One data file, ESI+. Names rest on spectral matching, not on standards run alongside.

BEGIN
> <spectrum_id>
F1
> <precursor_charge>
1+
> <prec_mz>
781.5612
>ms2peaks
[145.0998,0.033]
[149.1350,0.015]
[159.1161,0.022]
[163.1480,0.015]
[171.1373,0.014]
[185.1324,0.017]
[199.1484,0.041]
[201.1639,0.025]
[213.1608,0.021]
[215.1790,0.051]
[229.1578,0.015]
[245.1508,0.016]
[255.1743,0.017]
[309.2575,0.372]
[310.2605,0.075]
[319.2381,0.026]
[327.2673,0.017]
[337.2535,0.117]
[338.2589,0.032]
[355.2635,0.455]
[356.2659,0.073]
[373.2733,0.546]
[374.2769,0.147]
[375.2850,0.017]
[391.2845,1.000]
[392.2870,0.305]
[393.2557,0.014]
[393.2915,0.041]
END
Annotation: Composition C48H77O8+; not identified further. Elutes at 307 s.
Peak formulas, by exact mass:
- 199.1484: C15H19+
- 215.1790: C16H23+
- 309.2575: C23H33+
- 355.2635: C24H35O2+
- 373.2733: C24H37O3+
- 391.2845: C24H39O4+

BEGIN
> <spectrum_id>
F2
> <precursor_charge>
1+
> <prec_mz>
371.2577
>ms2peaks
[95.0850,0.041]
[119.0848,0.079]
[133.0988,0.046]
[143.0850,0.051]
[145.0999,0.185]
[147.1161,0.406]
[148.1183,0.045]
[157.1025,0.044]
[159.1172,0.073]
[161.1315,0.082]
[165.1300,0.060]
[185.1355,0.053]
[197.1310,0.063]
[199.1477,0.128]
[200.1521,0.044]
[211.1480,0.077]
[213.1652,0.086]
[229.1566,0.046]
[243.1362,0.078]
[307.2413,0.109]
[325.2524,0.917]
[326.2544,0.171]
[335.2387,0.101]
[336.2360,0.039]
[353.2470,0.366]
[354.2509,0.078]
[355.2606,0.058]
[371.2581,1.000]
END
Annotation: Composition C24H35O3+; not identified further. Elutes at 311 s.
Peak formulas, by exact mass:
- 95.0850: C7H11+
- 119.0848: C9H11+
- 143.0850: C11H11+
- 145.0999: C11H13+
- 147.1161: C11H15+
- 159.1172: C12H15+
- 161.1315: C12H17+
- 197.1310: C15H17+
- 199.1477: C15H19+
- 211.1480: C16H19+
- 243.1362: C16H19O2+
- 307.2413: C23H31+ (loss of CH2O2 + H2O)
- 325.2524: C23H33O+ (loss of CH2O2)
- 353.2470: C24H33O2+ (loss of H2O)
- 371.2581: C24H35O3+ (precursor)

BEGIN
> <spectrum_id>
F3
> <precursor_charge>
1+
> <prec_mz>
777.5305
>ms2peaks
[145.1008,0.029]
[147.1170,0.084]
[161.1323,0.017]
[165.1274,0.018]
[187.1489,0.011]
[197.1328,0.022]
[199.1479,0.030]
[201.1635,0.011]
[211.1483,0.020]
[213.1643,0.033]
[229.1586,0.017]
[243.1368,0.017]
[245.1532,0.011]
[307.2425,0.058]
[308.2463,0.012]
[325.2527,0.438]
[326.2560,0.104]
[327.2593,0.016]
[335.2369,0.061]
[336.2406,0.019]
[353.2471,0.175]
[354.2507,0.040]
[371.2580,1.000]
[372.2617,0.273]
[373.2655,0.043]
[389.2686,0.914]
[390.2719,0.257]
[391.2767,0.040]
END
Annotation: Composition C48H73O8+; not identified further. Elutes at 310 s.
Peak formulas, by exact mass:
- 147.1170: C11H15+
- 307.2425: C23H31+
- 325.2527: C23H33O+
- 335.2369: C24H31O+
- 353.2471: C24H33O2+
- 371.2580: C24H35O3+
- 389.2686: C24H37O4+

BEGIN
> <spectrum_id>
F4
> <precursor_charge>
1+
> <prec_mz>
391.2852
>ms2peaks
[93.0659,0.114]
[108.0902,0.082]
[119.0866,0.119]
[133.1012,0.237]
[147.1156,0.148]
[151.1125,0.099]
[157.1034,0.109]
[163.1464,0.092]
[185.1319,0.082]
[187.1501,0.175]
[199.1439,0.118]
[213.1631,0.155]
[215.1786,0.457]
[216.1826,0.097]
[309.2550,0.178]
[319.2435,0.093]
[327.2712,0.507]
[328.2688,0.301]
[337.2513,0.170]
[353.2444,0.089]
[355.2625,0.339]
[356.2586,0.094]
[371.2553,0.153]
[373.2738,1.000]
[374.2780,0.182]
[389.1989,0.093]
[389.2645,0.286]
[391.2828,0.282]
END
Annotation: Composition C24H39O4+; not identified further. Elutes at 290 s.
Peak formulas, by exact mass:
- 133.1012: C10H13+
- 147.1156: C11H15+
- 185.1319: C14H17+
- 213.1631: C16H21+
- 215.1786: C16H23+
- 337.2513: C24H33O+ (loss of 3 H2O)
- 355.2625: C24H35O2+ (loss of 2 H2O)
- 373.2738: C24H37O3+ (loss of H2O)
- 391.2828: C24H39O4+ (precursor)
Structure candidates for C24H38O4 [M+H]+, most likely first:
- 12-Ketolithocholic acid, CC(CCC(=O)O)C1CCC2C3CCC4CC(O)CCC4(C)C3CC(=O)C12C 0.12
- none of these 0.88

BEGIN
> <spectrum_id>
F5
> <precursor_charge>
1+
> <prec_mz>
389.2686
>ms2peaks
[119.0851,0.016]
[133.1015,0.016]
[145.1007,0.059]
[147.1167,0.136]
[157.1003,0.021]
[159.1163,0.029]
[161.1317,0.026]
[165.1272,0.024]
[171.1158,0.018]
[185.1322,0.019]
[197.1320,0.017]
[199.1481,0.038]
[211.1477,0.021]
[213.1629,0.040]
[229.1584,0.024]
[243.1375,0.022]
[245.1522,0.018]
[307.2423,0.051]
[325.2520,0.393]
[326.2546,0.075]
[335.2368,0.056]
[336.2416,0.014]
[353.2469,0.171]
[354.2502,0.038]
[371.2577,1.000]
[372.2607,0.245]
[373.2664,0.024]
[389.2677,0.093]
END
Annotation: Composition C24H37O4+; not identified further. Likely class: Steroids and steroid derivatives. Elutes at 311 s.
Peak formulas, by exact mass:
- 145.1007: C11H13+
- 147.1167: C11H15+
- 213.1629: C16H21+
- 307.2423: C23H31+ (loss of CH6O4)
- 325.2520: C23H33O+ (loss of CH2O2 + H2O)
- 335.2368: C24H31O+ (loss of 3 H2O)
- 353.2469: C24H33O2+ (loss of 2 H2O)
- 371.2577: C24H35O3+ (loss of H2O)
- 389.2677: C24H37O4+ (precursor)

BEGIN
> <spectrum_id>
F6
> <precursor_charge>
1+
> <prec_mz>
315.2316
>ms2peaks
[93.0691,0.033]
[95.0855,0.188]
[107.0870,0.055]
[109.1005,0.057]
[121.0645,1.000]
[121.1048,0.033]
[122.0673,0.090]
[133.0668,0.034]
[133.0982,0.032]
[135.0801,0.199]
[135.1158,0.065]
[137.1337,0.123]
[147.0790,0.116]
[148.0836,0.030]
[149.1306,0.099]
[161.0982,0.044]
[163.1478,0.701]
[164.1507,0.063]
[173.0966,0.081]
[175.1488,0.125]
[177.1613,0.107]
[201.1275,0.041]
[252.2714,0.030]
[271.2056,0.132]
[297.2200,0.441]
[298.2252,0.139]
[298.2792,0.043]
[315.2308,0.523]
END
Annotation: Ion C21H31O2+, likely [M+H]+ of C21H30O2; structure open. Elutes at 295 s.
Peak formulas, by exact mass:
- 95.0855: C7H11+
- 109.1005: C8H13+
- 121.0645: C8H9O+
- 135.0801: C9H11O+
- 135.1158: C10H15+
- 163.1478: C12H19+
- 201.1275: C14H17O+
- 271.2056: C19H27O+ (loss of C2H4O)
- 297.2200: C21H29O+ (loss of H2O)
- 315.2308: C21H31O2+ (precursor)
Structure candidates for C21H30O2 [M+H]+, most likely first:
- CC(O)C1CCC2C3CCC4=CC(=O)C=CC4(C)C3CCC12C (in silico) 0.11
- CCC1(O)CCC2C3CCC4=CC(=O)C=CC4(C)C3CCC21C 0.06
- none of these 0.83

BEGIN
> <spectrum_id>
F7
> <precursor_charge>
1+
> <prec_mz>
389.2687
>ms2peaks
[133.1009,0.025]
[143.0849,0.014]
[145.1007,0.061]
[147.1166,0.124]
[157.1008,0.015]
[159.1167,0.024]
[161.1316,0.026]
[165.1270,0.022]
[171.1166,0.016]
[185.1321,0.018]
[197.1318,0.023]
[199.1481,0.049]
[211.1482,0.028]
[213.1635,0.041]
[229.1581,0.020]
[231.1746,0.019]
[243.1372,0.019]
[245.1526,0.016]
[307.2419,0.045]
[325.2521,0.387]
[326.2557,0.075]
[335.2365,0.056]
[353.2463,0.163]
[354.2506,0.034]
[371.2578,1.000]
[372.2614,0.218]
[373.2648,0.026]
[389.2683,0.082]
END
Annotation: Composition C24H37O4+; not identified further. Elutes at 310 s.
Peak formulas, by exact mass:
- 145.1007: C11H13+
- 147.1166: C11H15+
- 199.1481: C15H19+
- 213.1635: C16H21+
- 307.2419: C23H31+ (loss of CH6O4)
- 325.2521: C23H33O+ (loss of CH2O2 + H2O)
- 335.2365: C24H31O+ (loss of 3 H2O)
- 353.2463: C24H33O2+ (loss of 2 H2O)
- 371.2578: C24H35O3+ (loss of H2O)
- 389.2683: C24H37O4+ (precursor)

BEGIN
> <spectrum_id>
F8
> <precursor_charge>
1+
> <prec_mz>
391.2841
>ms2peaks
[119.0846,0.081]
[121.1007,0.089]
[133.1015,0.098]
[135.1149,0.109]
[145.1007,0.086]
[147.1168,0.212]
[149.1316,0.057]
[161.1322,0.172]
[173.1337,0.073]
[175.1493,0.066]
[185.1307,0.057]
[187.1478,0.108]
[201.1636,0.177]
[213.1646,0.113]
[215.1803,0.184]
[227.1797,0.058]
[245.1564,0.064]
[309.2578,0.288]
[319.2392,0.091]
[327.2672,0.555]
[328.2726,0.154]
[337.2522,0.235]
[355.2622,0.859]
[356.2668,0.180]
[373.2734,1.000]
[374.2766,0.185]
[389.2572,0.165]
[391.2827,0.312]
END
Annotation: Formula C24H38O4, ion [M+H]+. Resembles 12-Ketolithocholic acid (CC(CCC(=O)O)C1CCC2C3CCC4CC(O)CCC4(C)C3CC(=O)C12C) but not peak for peak; possibly an isomer. Elutes at 295 s.
Peak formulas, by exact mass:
- 119.0846: C9H11+
- 121.1007: C9H13+
- 133.1015: C10H13+
- 145.1007: C11H13+
- 147.1168: C11H15+
- 149.1316: C11H17+
- 161.1322: C12H17+
- 187.1478: C14H19+
- 201.1636: C15H21+
- 227.1797: C17H23+
- 309.2578: C23H33+ (loss of CH6O4)
- 327.2672: C23H35O+ (loss of CH2O2 + H2O)
- 337.2522: C24H33O+ (loss of 3 H2O)
- 355.2622: C24H35O2+ (loss of 2 H2O)
- 373.2734: C24H37O3+ (loss of H2O)
- 391.2827: C24H39O4+ (precursor)

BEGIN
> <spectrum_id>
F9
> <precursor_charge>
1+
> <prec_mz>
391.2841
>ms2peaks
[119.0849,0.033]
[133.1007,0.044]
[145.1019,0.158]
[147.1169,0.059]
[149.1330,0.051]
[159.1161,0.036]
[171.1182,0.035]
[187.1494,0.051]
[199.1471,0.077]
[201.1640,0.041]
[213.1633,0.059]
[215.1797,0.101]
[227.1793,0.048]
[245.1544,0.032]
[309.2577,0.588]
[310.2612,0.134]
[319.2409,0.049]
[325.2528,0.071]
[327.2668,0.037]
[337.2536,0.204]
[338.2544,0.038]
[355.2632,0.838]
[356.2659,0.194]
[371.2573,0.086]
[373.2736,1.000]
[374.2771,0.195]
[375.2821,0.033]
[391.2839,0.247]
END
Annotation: Tentative: 12-Ketolithocholic acid (C24H38O4, [M+H]+), CC(CCC(=O)O)C1CCC2C3CCC4CC(O)CCC4(C)C3CC(=O)C12C, or a close isomer. Elutes at 305 s.
Peak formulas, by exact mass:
- 149.1330: C11H17+
- 199.1471: C15H19+
- 201.1640: C15H21+
- 213.1633: C16H21+
- 215.1797: C16H23+
- 227.1793: C17H23+
- 309.2577: C23H33+ (loss of CH6O4)
- 319.2409: C24H31+ (loss of H8O4)
- 327.2668: C23H35O+ (loss of CH2O2 + H2O)
- 355.2632: C24H35O2+ (loss of 2 H2O)
- 373.2736: C24H37O3+ (loss of H2O)
- 391.2839: C24H39O4+ (precursor)

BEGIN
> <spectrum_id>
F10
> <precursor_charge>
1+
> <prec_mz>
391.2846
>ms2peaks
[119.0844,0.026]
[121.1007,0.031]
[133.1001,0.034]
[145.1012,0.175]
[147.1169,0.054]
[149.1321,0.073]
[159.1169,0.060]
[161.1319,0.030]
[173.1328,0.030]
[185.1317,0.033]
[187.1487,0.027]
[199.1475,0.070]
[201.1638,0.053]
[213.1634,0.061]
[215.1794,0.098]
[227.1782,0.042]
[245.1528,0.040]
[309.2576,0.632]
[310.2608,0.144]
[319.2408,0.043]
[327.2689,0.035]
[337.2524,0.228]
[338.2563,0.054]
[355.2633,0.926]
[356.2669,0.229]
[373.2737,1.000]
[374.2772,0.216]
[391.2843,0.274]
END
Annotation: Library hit: 12-Ketolithocholic acid; C24H38O4; [M+H]+; CC(CCC(=O)O)C1CCC2C3CCC4CC(O)CCC4(C)C3CC(=O)C12C. A positional isomer or stereoisomer could give the same spectrum. Elutes at 306 s.
Peak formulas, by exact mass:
- 145.1012: C11H13+
- 149.1321: C11H17+
- 161.1319: C12H17+
- 199.1475: C15H19+
- 201.1638: C15H21+
- 213.1634: C16H21+
- 215.1794: C16H23+
- 227.1782: C17H23+
- 245.1528: C16H21O2+
- 309.2576: C23H33+ (loss of CH6O4)
- 319.2408: C24H31+ (loss of H8O4)
- 337.2524: C24H33O+ (loss of 3 H2O)
- 355.2633: C24H35O2+ (loss of 2 H2O)
- 373.2737: C24H37O3+ (loss of H2O)
- 391.2843: C24H39O4+ (precursor)

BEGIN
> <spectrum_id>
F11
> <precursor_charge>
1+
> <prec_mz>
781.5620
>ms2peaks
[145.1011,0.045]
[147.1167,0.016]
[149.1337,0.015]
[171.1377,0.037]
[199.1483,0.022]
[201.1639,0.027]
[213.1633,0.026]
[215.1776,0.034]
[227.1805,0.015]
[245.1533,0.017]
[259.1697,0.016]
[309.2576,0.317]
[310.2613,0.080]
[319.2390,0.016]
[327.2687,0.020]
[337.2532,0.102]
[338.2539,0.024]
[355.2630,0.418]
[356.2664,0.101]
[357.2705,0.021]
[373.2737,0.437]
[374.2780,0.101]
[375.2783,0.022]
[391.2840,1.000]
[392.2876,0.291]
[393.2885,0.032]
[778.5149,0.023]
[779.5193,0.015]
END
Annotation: Composition C48H77O8+; not identified further. Elutes at 306 s.
Peak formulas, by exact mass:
- 145.1011: C11H13+
- 309.2576: C23H33+
- 355.2630: C24H35O2+
- 373.2737: C24H37O3+
- 391.2840: C24H39O4+

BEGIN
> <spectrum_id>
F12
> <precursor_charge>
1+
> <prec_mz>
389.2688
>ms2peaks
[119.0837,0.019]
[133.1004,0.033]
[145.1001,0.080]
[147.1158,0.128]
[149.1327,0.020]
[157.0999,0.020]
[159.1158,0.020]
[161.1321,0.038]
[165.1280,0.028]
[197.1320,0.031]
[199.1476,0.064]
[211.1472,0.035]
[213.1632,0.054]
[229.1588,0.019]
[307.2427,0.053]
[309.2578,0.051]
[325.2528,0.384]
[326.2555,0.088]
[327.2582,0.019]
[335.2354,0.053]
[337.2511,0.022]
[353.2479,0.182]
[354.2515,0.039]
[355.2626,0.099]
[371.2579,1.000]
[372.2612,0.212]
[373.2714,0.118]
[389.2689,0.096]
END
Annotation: Composition C24H37O4+; not identified further. Elutes at 309 s.
Peak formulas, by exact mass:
- 145.1001: C11H13+
- 147.1158: C11H15+
- 199.1476: C15H19+
- 213.1632: C16H21+
- 309.2578: C23H33+ (loss of CH4O4)
- 325.2528: C23H33O+ (loss of CH2O2 + H2O)
- 335.2354: C24H31O+ (loss of 3 H2O)
- 353.2479: C24H33O2+ (loss of 2 H2O)
- 371.2579: C24H35O3+ (loss of H2O)
- 389.2689: C24H37O4+ (precursor)

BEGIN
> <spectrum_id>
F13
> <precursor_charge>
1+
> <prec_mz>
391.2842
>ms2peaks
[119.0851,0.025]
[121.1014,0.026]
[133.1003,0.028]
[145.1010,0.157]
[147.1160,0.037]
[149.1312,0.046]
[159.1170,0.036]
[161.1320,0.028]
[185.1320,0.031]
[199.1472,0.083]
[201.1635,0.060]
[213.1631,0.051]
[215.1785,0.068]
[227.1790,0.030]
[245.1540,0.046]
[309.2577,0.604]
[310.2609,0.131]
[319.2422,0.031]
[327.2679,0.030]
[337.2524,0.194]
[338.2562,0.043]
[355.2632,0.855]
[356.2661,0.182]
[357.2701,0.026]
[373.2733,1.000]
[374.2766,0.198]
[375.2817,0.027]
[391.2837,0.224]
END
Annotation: [M+H]+ of 12-Ketolithocholic acid (C24H38O4); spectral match. C12(C)C(=O)CC3C(CCC4CC(O)CCC43C)C1CCC2C(C)CCC(=O)O No standard was run, so an isomer is possible. Elutes at 307 s.
Peak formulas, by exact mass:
- 145.1010: C11H13+
- 149.1312: C11H17+
- 161.1320: C12H17+
- 199.1472: C15H19+
- 201.1635: C15H21+
- 213.1631: C16H21+
- 215.1785: C16H23+
- 227.1790: C17H23+
- 245.1540: C16H21O2+
- 309.2577: C23H33+ (loss of CH6O4)
- 319.2422: C24H31+ (loss of H8O4)
- 327.2679: C23H35O+ (loss of CH2O2 + H2O)
- 337.2524: C24H33O+ (loss of 3 H2O)
- 355.2632: C24H35O2+ (loss of 2 H2O)
- 373.2733: C24H37O3+ (loss of H2O)
- 391.2837: C24H39O4+ (precursor)

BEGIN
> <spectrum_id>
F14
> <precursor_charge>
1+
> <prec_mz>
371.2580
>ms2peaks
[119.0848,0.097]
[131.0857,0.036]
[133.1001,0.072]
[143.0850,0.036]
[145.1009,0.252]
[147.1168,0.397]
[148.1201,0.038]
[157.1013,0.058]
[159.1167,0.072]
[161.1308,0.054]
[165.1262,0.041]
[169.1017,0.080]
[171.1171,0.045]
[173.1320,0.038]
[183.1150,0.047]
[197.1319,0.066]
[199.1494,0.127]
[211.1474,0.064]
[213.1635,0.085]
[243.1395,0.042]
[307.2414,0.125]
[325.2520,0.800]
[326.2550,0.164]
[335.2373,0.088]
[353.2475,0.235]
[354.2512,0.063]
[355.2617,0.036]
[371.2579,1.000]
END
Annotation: Composition C24H35O3+; not identified further. Likely class: Steroids and steroid derivatives. Elutes at 311 s.
Peak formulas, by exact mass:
- 119.0848: C9H11+
- 131.0857: C10H11+
- 133.1001: C10H13+
- 143.0850: C11H11+
- 145.1009: C11H13+
- 147.1168: C11H15+
- 157.1013: C12H13+
- 159.1167: C12H15+
- 165.1262: C11H17O+
- 171.1171: C13H15+
- 173.1320: C13H17+
- 197.1319: C15H17+
- 211.1474: C16H19+
- 213.1635: C16H21+
- 307.2414: C23H31+ (loss of CH2O2 + H2O)
- 325.2520: C23H33O+ (loss of CH2O2)
- 335.2373: C24H31O+ (loss of 2 H2O)
- 353.2475: C24H33O2+ (loss of H2O)
- 371.2579: C24H35O3+ (precursor)

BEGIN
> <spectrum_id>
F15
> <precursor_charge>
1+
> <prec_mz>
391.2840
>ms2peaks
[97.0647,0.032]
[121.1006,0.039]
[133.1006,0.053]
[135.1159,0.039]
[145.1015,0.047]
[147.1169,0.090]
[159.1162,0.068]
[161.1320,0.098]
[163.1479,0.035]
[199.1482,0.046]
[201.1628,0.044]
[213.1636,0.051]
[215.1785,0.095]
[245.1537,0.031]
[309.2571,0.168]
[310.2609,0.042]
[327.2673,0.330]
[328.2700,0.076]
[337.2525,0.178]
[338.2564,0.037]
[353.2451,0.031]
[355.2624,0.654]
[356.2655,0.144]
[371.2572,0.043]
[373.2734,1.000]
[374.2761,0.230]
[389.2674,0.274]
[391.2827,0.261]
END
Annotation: Composition C24H39O4+; not identified further. Elutes at 295 s.
Peak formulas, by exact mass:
- 133.1006: C10H13+
- 145.1015: C11H13+
- 147.1169: C11H15+
- 159.1162: C12H15+
- 161.1320: C12H17+
- 199.1482: C15H19+
- 201.1628: C15H21+
- 213.1636: C16H21+
- 215.1785: C16H23+
- 309.2571: C23H33+ (loss of CH6O4)
- 327.2673: C23H35O+ (loss of CH2O2 + H2O)
- 337.2525: C24H33O+ (loss of 3 H2O)
- 355.2624: C24H35O2+ (loss of 2 H2O)
- 373.2734: C24H37O3+ (loss of H2O)
- 391.2827: C24H39O4+ (precursor)

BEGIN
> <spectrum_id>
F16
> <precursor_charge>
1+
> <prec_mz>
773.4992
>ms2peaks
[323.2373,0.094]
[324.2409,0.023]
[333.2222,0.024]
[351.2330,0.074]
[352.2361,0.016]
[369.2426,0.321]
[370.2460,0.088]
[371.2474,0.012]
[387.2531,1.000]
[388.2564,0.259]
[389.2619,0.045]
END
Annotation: Composition C48H69O8+; not identified further. Likely class: Steroids and steroid derivatives. Elutes at 288 s.
Peak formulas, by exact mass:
- 323.2373: C23H31O+
- 369.2426: C24H33O3+
- 387.2531: C24H35O4+

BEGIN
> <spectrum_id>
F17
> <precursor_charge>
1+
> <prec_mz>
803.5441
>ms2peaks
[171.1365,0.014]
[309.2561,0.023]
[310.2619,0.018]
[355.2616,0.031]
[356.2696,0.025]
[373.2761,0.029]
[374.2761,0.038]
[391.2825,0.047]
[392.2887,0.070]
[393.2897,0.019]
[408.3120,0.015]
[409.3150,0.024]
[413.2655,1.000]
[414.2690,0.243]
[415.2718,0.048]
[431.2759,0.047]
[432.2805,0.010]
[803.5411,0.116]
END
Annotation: Composition C48H76NaO8+; not identified further. Likely class: Steroids and steroid derivatives. Elutes at 306 s.

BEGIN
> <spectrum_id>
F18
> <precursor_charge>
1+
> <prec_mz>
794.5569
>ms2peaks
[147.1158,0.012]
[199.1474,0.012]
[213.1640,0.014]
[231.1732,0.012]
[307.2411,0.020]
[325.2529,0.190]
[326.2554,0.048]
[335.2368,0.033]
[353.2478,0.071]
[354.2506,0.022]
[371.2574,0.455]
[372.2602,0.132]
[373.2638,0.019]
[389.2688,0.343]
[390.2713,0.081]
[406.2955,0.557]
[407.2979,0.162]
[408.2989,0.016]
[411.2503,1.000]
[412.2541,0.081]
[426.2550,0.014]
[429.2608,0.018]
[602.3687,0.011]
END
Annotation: Composition C48H76NO8+; not identified further. Another ion of the same compound would help confirm this. Elutes at 311 s.
Peak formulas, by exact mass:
- 325.2529: C23H33O+
- 353.2478: C24H33O2+
- 371.2574: C24H35O3+
- 389.2688: C24H37O4+
- 406.2955: C24H40NO4+
- 411.2503: C26H35O4+

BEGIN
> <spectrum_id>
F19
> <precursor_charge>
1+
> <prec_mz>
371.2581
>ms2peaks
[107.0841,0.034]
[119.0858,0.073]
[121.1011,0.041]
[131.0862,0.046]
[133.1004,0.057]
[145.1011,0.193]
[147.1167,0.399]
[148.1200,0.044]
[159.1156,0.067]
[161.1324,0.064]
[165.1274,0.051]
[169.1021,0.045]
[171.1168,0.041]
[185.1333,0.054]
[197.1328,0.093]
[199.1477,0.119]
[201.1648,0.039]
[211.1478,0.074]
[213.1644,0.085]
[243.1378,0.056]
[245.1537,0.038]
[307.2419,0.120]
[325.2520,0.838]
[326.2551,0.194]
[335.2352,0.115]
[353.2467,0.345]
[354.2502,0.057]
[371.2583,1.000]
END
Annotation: Composition C24H35O3+; not identified further. Elutes at 310 s.
Peak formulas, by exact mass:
- 119.0858: C9H11+
- 121.1011: C9H13+
- 133.1004: C10H13+
- 145.1011: C11H13+
- 147.1167: C11H15+
- 159.1156: C12H15+
- 161.1324: C12H17+
- 165.1274: C11H17O+
- 171.1168: C13H15+
- 197.1328: C15H17+
- 199.1477: C15H19+
- 211.1478: C16H19+
- 243.1378: C16H19O2+
- 245.1537: C16H21O2+
- 307.2419: C23H31+ (loss of CH2O2 + H2O)
- 325.2520: C23H33O+ (loss of CH2O2)
- 335.2352: C24H31O+ (loss of 2 H2O)
- 353.2467: C24H33O2+ (loss of H2O)
- 371.2583: C24H35O3+ (precursor)

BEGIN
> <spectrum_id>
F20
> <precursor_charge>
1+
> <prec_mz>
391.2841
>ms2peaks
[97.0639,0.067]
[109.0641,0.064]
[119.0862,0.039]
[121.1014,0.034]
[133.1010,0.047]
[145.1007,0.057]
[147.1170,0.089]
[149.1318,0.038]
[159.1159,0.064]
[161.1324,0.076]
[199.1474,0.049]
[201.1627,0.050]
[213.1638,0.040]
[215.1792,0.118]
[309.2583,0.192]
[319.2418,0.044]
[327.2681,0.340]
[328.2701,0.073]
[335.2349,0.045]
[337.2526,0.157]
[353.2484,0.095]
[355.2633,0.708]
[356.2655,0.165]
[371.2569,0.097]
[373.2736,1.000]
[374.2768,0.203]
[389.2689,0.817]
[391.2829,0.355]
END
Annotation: Composition C24H39O4+; not identified further. Elutes at 296 s.
Peak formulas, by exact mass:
- 97.0639: C6H9O+
- 109.0641: C7H9O+
- 133.1010: C10H13+
- 145.1007: C11H13+
- 147.1170: C11H15+
- 159.1159: C12H15+
- 161.1324: C12H17+
- 199.1474: C15H19+
- 201.1627: C15H21+
- 213.1638: C16H21+
- 215.1792: C16H23+
- 319.2418: C24H31+ (loss of H8O4)
- 327.2681: C23H35O+ (loss of CH2O2 + H2O)
- 337.2526: C24H33O+ (loss of 3 H2O)
- 355.2633: C24H35O2+ (loss of 2 H2O)
- 373.2736: C24H37O3+ (loss of H2O)
- 391.2829: C24H39O4+ (precursor)

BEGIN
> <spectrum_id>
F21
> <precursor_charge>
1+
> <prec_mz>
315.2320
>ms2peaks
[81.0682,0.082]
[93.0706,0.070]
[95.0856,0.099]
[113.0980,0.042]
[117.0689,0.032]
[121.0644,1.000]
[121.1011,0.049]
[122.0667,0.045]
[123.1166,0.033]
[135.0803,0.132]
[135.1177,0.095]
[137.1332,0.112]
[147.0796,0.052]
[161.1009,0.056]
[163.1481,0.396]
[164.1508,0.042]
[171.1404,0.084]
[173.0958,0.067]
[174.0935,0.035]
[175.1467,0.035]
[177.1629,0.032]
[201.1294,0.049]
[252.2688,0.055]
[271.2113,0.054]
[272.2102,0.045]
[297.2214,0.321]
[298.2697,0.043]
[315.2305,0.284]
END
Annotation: Ion C21H31O2+, likely [M+H]+ of C21H30O2; structure open. Elutes at 294 s.
Peak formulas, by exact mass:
- 93.0706: C7H9+
- 95.0856: C7H11+
- 121.0644: C8H9O+
- 121.1011: C9H13+
- 135.0803: C9H11O+
- 147.0796: C10H11O+
- 163.1481: C12H19+
- 173.0958: C12H13O+
- 297.2214: C21H29O+ (loss of H2O)
Structure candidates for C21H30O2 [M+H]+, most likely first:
- CC(O)C1CCC2C3CCC4=CC(=O)C=CC4(C)C3CCC12C (in silico) 0.11
- CCC1(O)CCC2C3CCC4=CC(=O)C=CC4(C)C3CCC21C 0.06
- none of these 0.83

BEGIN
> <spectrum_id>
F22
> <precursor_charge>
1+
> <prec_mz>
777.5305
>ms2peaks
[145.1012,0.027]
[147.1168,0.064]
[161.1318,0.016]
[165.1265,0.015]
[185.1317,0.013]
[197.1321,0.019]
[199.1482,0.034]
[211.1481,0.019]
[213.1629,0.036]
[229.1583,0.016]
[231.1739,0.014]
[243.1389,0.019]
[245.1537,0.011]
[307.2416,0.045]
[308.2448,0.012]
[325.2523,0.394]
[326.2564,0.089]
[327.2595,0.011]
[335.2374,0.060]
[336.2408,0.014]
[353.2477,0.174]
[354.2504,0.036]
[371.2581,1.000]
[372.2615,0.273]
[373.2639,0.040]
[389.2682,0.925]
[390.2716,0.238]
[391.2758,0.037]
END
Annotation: Composition C48H73O8+; not identified further. Elutes at 310 s.
Peak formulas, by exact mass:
- 147.1168: C11H15+
- 307.2416: C23H31+
- 325.2523: C23H33O+
- 335.2374: C24H31O+
- 353.2477: C24H33O2+
- 371.2581: C24H35O3+
- 389.2682: C24H37O4+

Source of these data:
Organism: Homo sapiens
Instrument: maXis impact HD
Method: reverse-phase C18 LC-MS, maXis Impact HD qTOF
Material: stool (fecal swab)
Extract: 90% ethanol-water
Data set: American Gut Phase 1 - Metabolomics
Keywords: human, stool, fecal, metabolome
Accession: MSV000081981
